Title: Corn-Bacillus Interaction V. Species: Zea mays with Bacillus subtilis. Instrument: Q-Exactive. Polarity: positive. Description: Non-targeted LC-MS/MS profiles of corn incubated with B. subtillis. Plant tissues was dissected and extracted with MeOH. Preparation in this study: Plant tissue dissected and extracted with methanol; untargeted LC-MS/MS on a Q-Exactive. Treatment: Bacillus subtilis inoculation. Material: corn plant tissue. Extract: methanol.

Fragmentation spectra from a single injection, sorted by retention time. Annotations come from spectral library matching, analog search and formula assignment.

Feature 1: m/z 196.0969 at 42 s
{91.0543, 7} (C7H7+ loss of C3H7NO3)
{119.0493, 19} (C8H7O+ loss of C2H7NO2)
{123.0442, 2}
{136.0759, 100} (C8H10NO+ loss of C2H4O2)
{137.0599, 49} (C8H9O2+ loss of C2H5NO)
{137.0788, 11}
{138.0633, 5}
{140.0707, 10}
{147.0442, 14} (C9H7O2+ loss of CH7NO)
{150.0551, 18}
{151.0586, 2}
{153.0546, 2}
{178.0500, 22}
{179.0702, 25} (C10H11O3+ loss of NH3)
{180.0742, 4}
{196.0970, 4} (C10H14NO3+ (precursor))
What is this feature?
Formula C10H13NO3, ion [M+H]+. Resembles Tyrosine methyl ester (COC(=O)C(N)Cc1ccc(O)cc1) but not peak for peak; possibly an isomer.

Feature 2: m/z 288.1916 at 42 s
{85.0285, 2}
{86.0966, 7} (C5H12N+)
{87.0555, 5} (C3H7N2O+)
{104.0707, 5} (C4H10NO2+ loss of C9H16N2O2)
{114.0914, 5} (C6H12NO+ loss of C7H14N2O3)
{127.0392, 4}
{159.1130, 68} (C7H15N2O2+ loss of C6H11NO2)
{171.1493, 100} (C9H19N2O+ loss of C4H7NO3)
{172.1529, 12}
{185.1652, 3}
{187.1078, 17} (C8H15N2O3+ loss of C5H11NO)
{189.1233, 19} (C8H17N2O3+ loss of C5H9NO)
{190.1276, 2}
{199.1442, 39} (C10H19N2O2+ loss of C3H7NO2)
{200.1479, 6}
Annotation?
Likely formula C13H25N3O4 ([M+H]+, ion C13H26N3O4+). Estimated probability 0.99.

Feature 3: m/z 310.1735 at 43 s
{85.0292, 1}
{88.0401, 1}
{91.0552, 2} (C7H7+)
{102.0560, 2}
{115.0766, 2}
{119.0494, 3} (C8H7O+ loss of C5H18N3NaO3)
{136.0759, 41} (C8H10NO+ loss of C5H15N2NaO3)
{137.0791, 3}
{148.0625, 2}
{180.0711, 2}
{193.0975, 3} (C10H13N2O2+ loss of C3H12NNaO2)
{225.1214, 6} (C9H18N2NaO3+ loss of C4H7NO)
{282.1422, 12} (C11H21N3NaO4+ loss of C2H4)
{310.1734, 100} (C13H25N3NaO4+ (precursor))
Best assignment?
Likely formula C13H25N3O4 ([M+Na]+, ion C13H25N3NaO4+). This ion alone may not settle the call. Estimated probability 0.92.

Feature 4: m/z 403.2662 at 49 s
{84.0450, 3} (C4H6NO+)
{84.0816, 7} (C5H10N+)
{85.0292, 2} (C4H5O2+)
{86.0965, 22} (C5H12N+)
{101.0716, 3} (C4H9N2O+)
{112.0878, 8} (C5H10N3+)
{129.0664, 2} (C5H9N2O2+)
{129.1033, 4} (C6H13N2O+)
{130.0863, 12} (C6H12NO2+)
{143.1192, 6}
{144.0672, 2}
{156.1145, 6}
{162.0775, 3} (C7H8N5+)
{172.1106, 27}
{187.1444, 38} (C9H19N2O2+)
{188.1493, 2}
{189.1363, 4}
{215.1420, 12}
{225.1737, 3}
{240.7924, 2}
{248.2460, 2} (C11H30N5O+ loss of C6H5NO4)
{285.1942, 2}
{296.1634, 2}
{307.7942, 2}
{359.2444, 8}
{386.2473, 3}
{398.8922, 2}
{403.2663, 100} (C17H35N6O5+ (precursor))
Annotation?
Likely formula C17H34N6O5 ([M+H]+, ion C17H35N6O5+). Estimated probability 0.93.

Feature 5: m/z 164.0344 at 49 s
{81.0337, 3}
{95.0492, 2}
{108.0444, 4}
{109.0285, 3}
{110.0601, 2}
{116.9662, 3}
{120.0808, 9}
{127.0390, 3}
{136.0394, 100} (C7H6NO2+ loss of CO)
{137.0429, 9}
{139.9821, 5}
{141.9783, 4}
{164.0343, 26} (C8H6NO3+ (precursor))
Which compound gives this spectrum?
Ion formula C8H6NO3+; adduct and structure open. Estimated probability 0.99.
Candidates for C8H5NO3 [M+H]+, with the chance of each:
6-hydroxy-1,3-benzoxazole-2-carbaldehyde, O=Cc1nc2ccc(O)cc2o1: 24%
5-hydroxy-1,3-benzoxazole-2-carbaldehyde, O=Cc1nc2cc(O)ccc2o1: 12%
something else: 64%

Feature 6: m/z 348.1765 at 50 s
{84.0445, 26} (C4H6NO+)
{85.0293, 10} (C4H5O2+)
{86.0966, 21} (C5H12N+)
{87.0555, 16} (C3H7N2O+)
{102.0550, 22} (C4H8NO2+)
{114.0926, 9}
{116.0721, 15}
{126.0560, 5} (C6H8NO2+)
{127.0881, 9}
{132.1034, 5}
{136.0771, 4}
{144.0657, 59} (C6H10NO3+)
{147.0764, 35} (C5H11N2O3+)
{159.1129, 100} (C7H15N2O2+ loss of C7H11NO5)
{160.1184, 9}
{161.0939, 4}
{162.0764, 77} (C6H12NO4+ loss of C8H14N2O3)
{173.1287, 40} (C8H17N2O2+ loss of C6H9NO5)
{187.1105, 19} (C11H13N3+•)
{189.0894, 15} (C10H11N3O+•)
{201.1257, 4}
{207.1151, 8}
{217.0854, 11} (C13H13O3+ loss of CH13N3O4)
{218.9526, 8}
{230.0823, 13} (C13H12NO3+ loss of CH14N2O4)
{249.1240, 8} (C13H17N2O3+ loss of CH9NO4)
{258.9467, 8}
{348.1750, 5} (C14H26N3O7+ (precursor))
Identity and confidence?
Likely formula C14H25N3O7 ([M+H]+, ion C14H26N3O7+). Estimated probability 0.98.

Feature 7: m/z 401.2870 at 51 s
{84.0816, 5} (C5H10N+)
{85.0293, 6} (C4H5O2+)
{86.0966, 36} (C5H12N+)
{116.0716, 2} (C5H10NO2+)
{129.1038, 6}
{130.0863, 17} (C6H12NO2+)
{134.0824, 2}
{142.0994, 8}
{147.1143, 2}
{161.1304, 2}
{172.1084, 32} (C7H14N3O2+)
{185.0952, 2}
{185.1651, 26} (C10H21N2O+)
{186.1710, 2}
{187.1471, 11} (C14H19+)
{189.1367, 3}
{197.1306, 2}
{213.0891, 2}
{213.1628, 7}
{215.1417, 2}
{271.1777, 10} (C12H23N4O3+ loss of C6H14N2O)
{275.0933, 2}
{288.2055, 2}
{359.2424, 3} (C15H31N6O4+ loss of C3H6)
{366.2529, 2}
{384.2691, 5}
{385.2625, 2}
{401.2875, 100} (C18H37N6O4+ (precursor))
Annotation?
Likely formula C18H36N6O4 ([M+H]+, ion C18H37N6O4+). Likely class: Polypeptides. Estimated probability 0.94.

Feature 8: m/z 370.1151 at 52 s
{81.0339, 2}
{85.0286, 17} (C4H5O2+)
{86.0971, 2}
{97.0296, 7}
{110.0725, 3}
{127.0404, 6}
{145.0509, 2}
{162.0551, 100} (C9H8NO2+)
{163.0587, 11}
{168.0307, 3}
{190.0500, 29} (C10H8NO3+ loss of C6H12O6)
{191.0551, 2}
{208.0607, 37} (C10H10NO4+ loss of C6H10O5)
{209.0672, 6}
{258.1848, 3}
{339.1710, 7}
{340.1716, 2}
Best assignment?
Likely formula C16H19NO9 ([M+H]+, ion C16H20NO9+). Estimated probability 0.99.
Candidates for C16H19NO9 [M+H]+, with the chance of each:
7-hydroxy-2-oxindole-3-acetic acid beta-glucoside, O=C(O)CC1C(=O)Nc2c(OC3OC(CO)C(O)C(O)C3O)cccc21: 15%
something else: 85%

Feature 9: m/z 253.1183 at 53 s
{84.0817, 6} (C5H10N+ loss of C7H7NO4)
{86.0973, 5} (C5H12N+ loss of C7H5NO4)
{87.0559, 3} (C3H7N2O+ loss of C9H10O3)
{104.1078, 3}
{120.0809, 84} (C8H10N+ loss of C4H7NO4)
{121.0857, 8}
{136.0762, 7} (C8H10NO+ loss of C4H7NO3)
{149.0612, 3}
{162.0937, 5}
{164.0187, 8}
{166.0864, 100} (C9H12NO2+ loss of C3H5NO2)
{167.0899, 10}
{207.1130, 26} (C11H15N2O2+ loss of CH2O2)
{208.1192, 4}
{213.9259, 8}
{231.9361, 2}
{235.1075, 6} (C12H15N2O3+ loss of H2O)
What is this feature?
C12H16N2O4, [M+H]+: Ser-phe or an isomer (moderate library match). NC(CO)C(=O)NC(Cc1ccccc1)C(=O)O

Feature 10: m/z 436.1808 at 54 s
{81.0337, 5} (C5H5O+)
{85.0286, 100} (C4H5O2+)
{86.0328, 5}
{86.0967, 4}
{87.0450, 2}
{91.0391, 8} (C3H7O3+)
{97.0285, 31} (C5H5O2+)
{99.0441, 6} (C5H7O2+)
{109.0285, 9} (C6H5O2+)
{127.0391, 41} (C6H7O3+)
{128.0439, 3}
{144.0674, 5}
{145.0497, 70} (C6H9O4+)
{146.0531, 4}
{149.0254, 3}
{161.0945, 3}
{163.0603, 14} (C6H11O5+)
{164.1095, 3}
{194.1202, 2}
{196.1337, 3}
{215.1061, 3}
{222.0796, 2}
{230.1422, 3}
{352.1874, 8}
{353.1953, 2}
{364.1931, 2}
{382.1972, 6}
{400.2151, 2}
What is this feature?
Likely formula C18H26O11 ([M+NH4]+, ion C18H30NO11+). Estimated probability 0.98.
Candidates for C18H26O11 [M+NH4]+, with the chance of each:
OCC1OC(OC2C(Oc3ccccc3)OC(CO)C(O)C2O)C(O)C(O)C1O: 22%
OCC1OC(OC2C(CO)OC(Oc3ccccc3)C(O)C2O)C(O)C(O)C1O: 17%
something else: 61%

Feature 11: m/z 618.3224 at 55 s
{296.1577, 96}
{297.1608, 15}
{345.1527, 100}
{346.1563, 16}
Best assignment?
Not annotated.

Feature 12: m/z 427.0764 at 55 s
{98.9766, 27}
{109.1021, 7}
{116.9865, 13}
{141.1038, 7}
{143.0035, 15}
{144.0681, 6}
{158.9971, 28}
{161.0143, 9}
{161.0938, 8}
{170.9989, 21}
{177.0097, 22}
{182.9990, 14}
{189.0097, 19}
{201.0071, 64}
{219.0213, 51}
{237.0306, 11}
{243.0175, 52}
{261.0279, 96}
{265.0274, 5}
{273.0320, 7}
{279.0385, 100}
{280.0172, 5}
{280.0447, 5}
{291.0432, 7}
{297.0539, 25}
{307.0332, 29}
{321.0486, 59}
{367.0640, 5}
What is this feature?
No annotation.

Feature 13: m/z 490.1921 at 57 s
{85.0286, 45} (C4H5O2+)
{97.0296, 15}
{110.0605, 19} (C6H8NO+)
{120.0809, 100} (C8H10N+)
{127.0406, 14}
{132.0462, 37}
{132.0822, 5}
{144.0823, 8}
{145.0514, 10} (C9H7NO+•)
{150.0551, 18} (C8H8NO2+)
{162.0939, 40}
{166.0888, 82}
{167.0919, 14}
{168.0315, 5}
{168.0660, 39} (C8H10NO3+)
{178.0876, 7}
{208.0973, 43} (C11H14NO3+)
{209.1036, 10}
{244.1007, 14}
{246.1159, 8}
{257.0982, 11}
{264.1229, 18} (C14H18NO4+)
{292.1175, 44} (C15H18NO5+ loss of C6H14O7)
{293.1238, 9}
{310.1281, 39} (C15H20NO6+ loss of C6H12O6)
{311.1378, 12} (C15H21NO6+•)
{328.1444, 9}
{329.0904, 9}
Best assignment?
Likely formula C21H31NO12 ([M+H]+, ion C21H32NO12+). Estimated probability 0.94.
Candidates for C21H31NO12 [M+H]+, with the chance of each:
O=C(O)C(Cc1ccccc1)NC1OC(CO)C(OC2OC(CO)C(O)C(O)C2O)C(O)C1O: 8%
NC(Cc1ccccc1)C(=O)OC1C(OC2(CO)OC(CO)C(O)C2O)OC(CO)C(O)C1O (in silico): 5%
something else: 87%

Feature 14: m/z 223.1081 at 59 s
{83.0858, 2}
{93.0700, 3}
{98.9764, 2}
{113.9637, 3}
{119.0494, 4} (C8H7O+ loss of C3H8N2O2)
{120.0809, 100} (C8H10N+ loss of C3H5NO3)
{121.0844, 11}
{149.0600, 3}
{155.9749, 7}
{158.9969, 5}
{159.9692, 2}
{165.0551, 4} (C9H9O3+ loss of C2H6N2)
{166.0865, 55} (C9H12NO2+ loss of C2H3NO)
{167.0900, 8}
{177.0070, 3}
{177.1024, 18} (C10H13N2O+ loss of CH2O2)
{177.9591, 4}
{178.1079, 3}
{178.1249, 2}
{182.0520, 4}
{191.0573, 21} (C10H9NO3+•)
{200.9723, 6}
Best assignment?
Likely formula C11H14N2O3 ([M+H]+, ion C11H15N2O3+). Estimated probability 0.77.
Candidates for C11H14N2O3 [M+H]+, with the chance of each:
Glycyl-phenylalanine, NCC(=O)NC(Cc1ccccc1)C(=O)O: 11%
something else: 89%

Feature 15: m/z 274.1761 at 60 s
{84.0445, 16} (C4H6NO+ loss of C8H18N2O3)
{84.0808, 4} (C5H10N+ loss of C7H14N2O4)
{86.0966, 95} (C5H12N+ loss of C7H12N2O4)
{87.0999, 6}
{115.0867, 8} (C5H11N2O+ loss of C7H13NO3)
{116.0706, 3}
{129.1020, 3}
{131.1180, 5} (C6H15N2O+ loss of C6H9NO3)
{132.1019, 3}
{143.0816, 6} (C6H11N2O2+ loss of C6H13NO2)
{144.0656, 85} (C6H10NO3+ loss of C6H14N2O)
{144.1020, 12} (C7H14NO2+ loss of C5H10N2O2)
{145.0692, 7}
{157.1337, 24} (C8H17N2O+ loss of C4H7NO3)
{158.1376, 2}
{161.0922, 100} (C6H13N2O3+ loss of C6H11NO)
{161.1282, 5} (C7H17N2O2+ loss of C5H7NO2)
{162.0961, 8}
{185.1286, 5} (C9H17N2O2+ loss of C3H7NO2)
{203.1392, 2}
{232.9279, 4}
{240.1227, 2}
{250.9387, 3}
{257.1493, 9} (C12H21N2O4+ loss of NH3)
{274.1759, 17} (C12H24N3O4+ (precursor))
Annotation?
Likely formula C12H23N3O4 ([M+H]+, ion C12H24N3O4+). Estimated probability 0.97.
Candidates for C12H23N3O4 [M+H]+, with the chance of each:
COC(=O)C(CCC(N)=O)NC(=O)C(N)CC(C)C (in silico): 13%
CCC(C)C(N)C(=O)NC(CCC(N)=O)C(=O)OC (in silico): 5%
something else: 82%

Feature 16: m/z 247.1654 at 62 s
{86.0966, 100} (C5H12N+ loss of C6H11NO4)
{87.0999, 7}
{116.0707, 24} (C5H10NO2+ loss of C6H13NO2)
{120.0809, 3} (C8H10N+ loss of C3H13NO4)
{124.0871, 2}
{134.0813, 89} (C5H12NO3+ loss of C6H11NO)
{135.0849, 6}
{144.0657, 16}
{188.0707, 3}
{189.0740, 2}
{229.1549, 13}
{247.1649, 4} (C11H23N2O4+ (precursor))
Best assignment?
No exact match. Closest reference: Isoleucylglutamate, CCC(C)C(N)C(=O)NC(CCC(=O)O)C(=O)O ([M+H]+ 261.1445), shifted by -13.9793 (+H2 -O). (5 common, 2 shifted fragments) That gives C11H22N2O4 ([M+H]+). The scaffold is a hypothesis.

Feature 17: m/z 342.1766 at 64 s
{85.0286, 12} (C4H5O2+)
{97.0284, 3}
{99.0805, 11} (C6H11O+)
{110.0716, 5}
{117.0911, 100} (C6H13O2+)
{118.0945, 7}
{127.0390, 5} (C6H7O3+)
{127.0756, 4}
{136.0391, 3}
{145.0495, 3}
{163.0968, 9} (C7H15O4+ loss of C6H13NO5)
{164.0344, 24} (C8H6NO3+ loss of C5H22O6)
{170.0927, 8}
{182.0448, 6} (C8H8NO4+ loss of C5H20O5)
Annotation?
Ion formula C13H28NO9+; adduct and structure open. Likely class: Fatty Acyls. Estimated probability 0.97.

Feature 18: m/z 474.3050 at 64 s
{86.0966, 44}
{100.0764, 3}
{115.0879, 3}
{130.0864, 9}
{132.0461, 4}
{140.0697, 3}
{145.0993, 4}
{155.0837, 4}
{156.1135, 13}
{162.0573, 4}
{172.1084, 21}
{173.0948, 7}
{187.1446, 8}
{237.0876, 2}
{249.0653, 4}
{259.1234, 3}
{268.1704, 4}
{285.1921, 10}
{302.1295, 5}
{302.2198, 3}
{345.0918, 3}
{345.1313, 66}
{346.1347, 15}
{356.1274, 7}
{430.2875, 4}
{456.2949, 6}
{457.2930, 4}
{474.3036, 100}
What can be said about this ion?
Not annotated.

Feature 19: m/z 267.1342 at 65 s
{75.0643, 6}
{84.0454, 10} (C4H6NO+ loss of C9H13NO3)
{84.0816, 6} (C5H10N+ loss of C8H9NO4)
{84.9606, 3}
{85.0296, 2}
{86.0974, 8} (C5H12N+ loss of C8H7NO4)
{98.9760, 2}
{110.0717, 2}
{120.0809, 74} (C8H10N+ loss of C5H9NO4)
{121.0858, 8}
{129.1033, 2}
{130.0661, 2}
{136.0637, 7}
{136.0760, 19} (C8H10NO+ loss of C5H9NO3)
{144.1031, 2}
{147.0459, 2}
{161.1296, 2}
{166.0865, 100} (C9H12NO2+ loss of C4H7NO2)
{167.0900, 11}
{170.0946, 3}
{177.0576, 7}
{178.0580, 11}
{203.1204, 4}
{204.1047, 2}
{220.9083, 2}
{221.1294, 13} (C12H17N2O2+ loss of CH2O2)
{249.1280, 10}
{267.1348, 26} (C13H19N2O4+ (precursor))
What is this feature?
Ion formula C13H19N2O4+; adduct and structure open. Estimated probability 0.99.

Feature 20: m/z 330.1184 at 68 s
{83.0606, 3}
{84.0445, 5} (C4H6NO+)
{85.0286, 8} (C4H5O2+)
{86.0966, 16} (C5H12N+)
{90.0550, 12} (C3H8NO2+)
{97.0286, 2}
{102.0550, 2}
{110.0601, 88} (C6H8NO+)
{111.0634, 6}
{116.0707, 11} (C5H10NO2+)
{127.0391, 2}
{129.0661, 3}
{142.1227, 2}
{168.0657, 100} (C8H10NO3+ loss of C6H10O5)
{169.0693, 10}
{187.1443, 2}
{196.1446, 10}
{197.1286, 12}
{214.1547, 3}
{215.1394, 4}
{224.1395, 4}
{225.1225, 3}
{313.1866, 5}
Annotation?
Likely formula C14H19NO8 ([M+H]+, ion C14H20NO8+). Likely class: Organooxygen compounds. Estimated probability 0.96.
Candidates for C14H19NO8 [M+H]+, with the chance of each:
O=C(CO)Nc1ccccc1OC1OC(CO)C(O)C(O)C1O (in silico): 17%
O=C(CO)Nc1ccc(OC2OC(CO)C(O)C(O)C2O)cc1 (in silico): 3%
something else: 80%
